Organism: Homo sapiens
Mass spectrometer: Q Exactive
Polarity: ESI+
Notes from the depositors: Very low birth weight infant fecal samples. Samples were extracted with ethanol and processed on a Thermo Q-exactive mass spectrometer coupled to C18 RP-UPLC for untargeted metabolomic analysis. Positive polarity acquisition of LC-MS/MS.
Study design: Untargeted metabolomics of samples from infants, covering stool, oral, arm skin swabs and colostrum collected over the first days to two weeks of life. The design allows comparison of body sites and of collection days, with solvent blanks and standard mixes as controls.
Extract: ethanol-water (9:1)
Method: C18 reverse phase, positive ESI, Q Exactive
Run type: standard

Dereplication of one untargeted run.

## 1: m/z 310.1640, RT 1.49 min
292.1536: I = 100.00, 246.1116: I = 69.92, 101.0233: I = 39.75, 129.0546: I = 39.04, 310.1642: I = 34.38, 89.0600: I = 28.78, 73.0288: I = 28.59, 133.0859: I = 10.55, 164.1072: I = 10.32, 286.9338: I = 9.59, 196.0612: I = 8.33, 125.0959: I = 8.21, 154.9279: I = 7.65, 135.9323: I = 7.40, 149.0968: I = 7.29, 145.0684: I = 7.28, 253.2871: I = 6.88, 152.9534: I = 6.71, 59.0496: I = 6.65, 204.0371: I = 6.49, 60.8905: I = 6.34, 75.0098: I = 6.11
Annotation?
Tentative composition C16H24NO5+. Confidence 0.63.
Assigned peaks: m/z 59.0496 C3H7O+; m/z 73.0288 C3H5O2+; m/z 89.0600 C4H9O2+; m/z 101.0233 C4H5O3+; m/z 125.0959 C8H13O+; m/z 129.0546 C6H9O3+; m/z 133.0859 C6H13O3+; m/z 149.0968 C10H13O+; m/z 164.1072 C10H14NO+; m/z 196.0612 C9H10NO4+; m/z 246.1116 C14H16NO3+ loss of C2H8O2; m/z 292.1536 C16H22NO4+ loss of H2O; m/z 310.1642 C16H24NO5+ precursor

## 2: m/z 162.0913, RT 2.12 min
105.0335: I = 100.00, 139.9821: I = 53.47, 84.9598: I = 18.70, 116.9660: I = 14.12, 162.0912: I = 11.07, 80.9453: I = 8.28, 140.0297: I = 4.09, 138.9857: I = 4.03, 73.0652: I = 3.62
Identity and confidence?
Ion formula C10H12NO+; adduct and structure open. Confidence 0.93.
Assigned peaks: m/z 105.0335 C7H5O+ loss of C3H7N; m/z 162.0912 C10H12NO+ precursor

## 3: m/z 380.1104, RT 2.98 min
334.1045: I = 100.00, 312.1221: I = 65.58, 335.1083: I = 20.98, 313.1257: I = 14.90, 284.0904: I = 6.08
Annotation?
Ion formula C19H19NNaO6+; adduct and structure open. Another ion of the same compound would help confirm this. Confidence 0.92.
Assigned peaks: m/z 334.1045 C18H17NNaO4+ loss of CH2O2

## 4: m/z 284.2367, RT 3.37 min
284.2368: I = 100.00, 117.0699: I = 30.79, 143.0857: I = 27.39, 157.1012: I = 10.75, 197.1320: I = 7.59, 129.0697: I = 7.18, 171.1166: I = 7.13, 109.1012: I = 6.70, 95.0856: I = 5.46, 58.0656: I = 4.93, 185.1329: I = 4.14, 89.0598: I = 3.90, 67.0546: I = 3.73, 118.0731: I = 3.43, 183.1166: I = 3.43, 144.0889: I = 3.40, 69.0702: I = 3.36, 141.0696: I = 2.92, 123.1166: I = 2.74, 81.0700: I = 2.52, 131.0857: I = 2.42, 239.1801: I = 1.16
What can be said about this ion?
C20H30N+; most likely C20H29N as [M+H]+. No structure assigned. Confidence 0.90.
Candidates for C20H29N [M+H]+, with the chance of each: CN(C)CCC=C1c2ccccc2CCC2CCCCC12 (28%); something else (72%)
Assigned peaks: m/z 58.0656 C3H8N+; m/z 67.0546 C5H7+; m/z 69.0702 C5H9+; m/z 81.0700 C6H9+; m/z 95.0856 C7H11+; m/z 109.1012 C8H13+; m/z 117.0699 C9H9+; m/z 123.1166 C9H15+; m/z 129.0697 C10H9+; m/z 131.0857 C10H11+; m/z 141.0696 C11H9+; m/z 143.0857 C11H11+; m/z 157.1012 C12H13+; m/z 171.1166 C13H15+; m/z 183.1166 C14H15+; m/z 185.1329 C14H17+ loss of C6H13N; m/z 197.1320 C15H17+ loss of C5H13N; m/z 284.2368 C20H30N+ precursor

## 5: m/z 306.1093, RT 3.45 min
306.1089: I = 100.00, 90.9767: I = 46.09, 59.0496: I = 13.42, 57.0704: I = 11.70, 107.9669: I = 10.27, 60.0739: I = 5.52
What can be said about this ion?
Formula only (level 4): C15H16FN3OS, [M+H]+.
Assigned peaks: m/z 57.0704 C4H9+; m/z 59.0496 C3H7O+; m/z 306.1089 C15H17FN3OS+ precursor

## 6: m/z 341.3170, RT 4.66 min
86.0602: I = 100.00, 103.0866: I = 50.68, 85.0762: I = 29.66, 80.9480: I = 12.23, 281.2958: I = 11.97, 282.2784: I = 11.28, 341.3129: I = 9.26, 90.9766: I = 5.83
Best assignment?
C20H41N2O2+; most likely C20H40N2O2 as [M+H]+. No structure assigned. Confidence 0.99.
Candidates for C20H40N2O2 [M+H]+, with the chance of each: CCCCCCCCCCCCCCCC(=O)NCCNC(C)=O (in silico) (20%); something else (80%)
Assigned peaks: m/z 85.0762 C4H9N2+; m/z 86.0602 C4H8NO+; m/z 103.0866 C4H11N2O+; m/z 281.2958 C18H37N2+ loss of C2H4O2; m/z 282.2784 C18H36NO+ loss of C2H5NO; m/z 341.3129 C20H41N2O2+ precursor

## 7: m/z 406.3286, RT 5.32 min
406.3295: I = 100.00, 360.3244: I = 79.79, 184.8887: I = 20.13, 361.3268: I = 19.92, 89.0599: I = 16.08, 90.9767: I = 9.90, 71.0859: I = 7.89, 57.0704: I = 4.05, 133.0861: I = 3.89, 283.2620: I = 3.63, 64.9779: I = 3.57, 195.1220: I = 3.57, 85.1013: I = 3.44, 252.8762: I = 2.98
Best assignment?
C23H45NNaO3+; most likely C23H45NO3 as [M+Na]+. No structure assigned. Another ion of the same compound would help confirm this. Confidence 0.91.
Assigned peaks: m/z 57.0704 C4H9+; m/z 71.0859 C5H11+; m/z 85.1013 C6H13+; m/z 283.2620 C18H35O2+; m/z 360.3244 C22H43NNaO+ loss of CH2O2; m/z 406.3295 C23H45NNaO3+ precursor
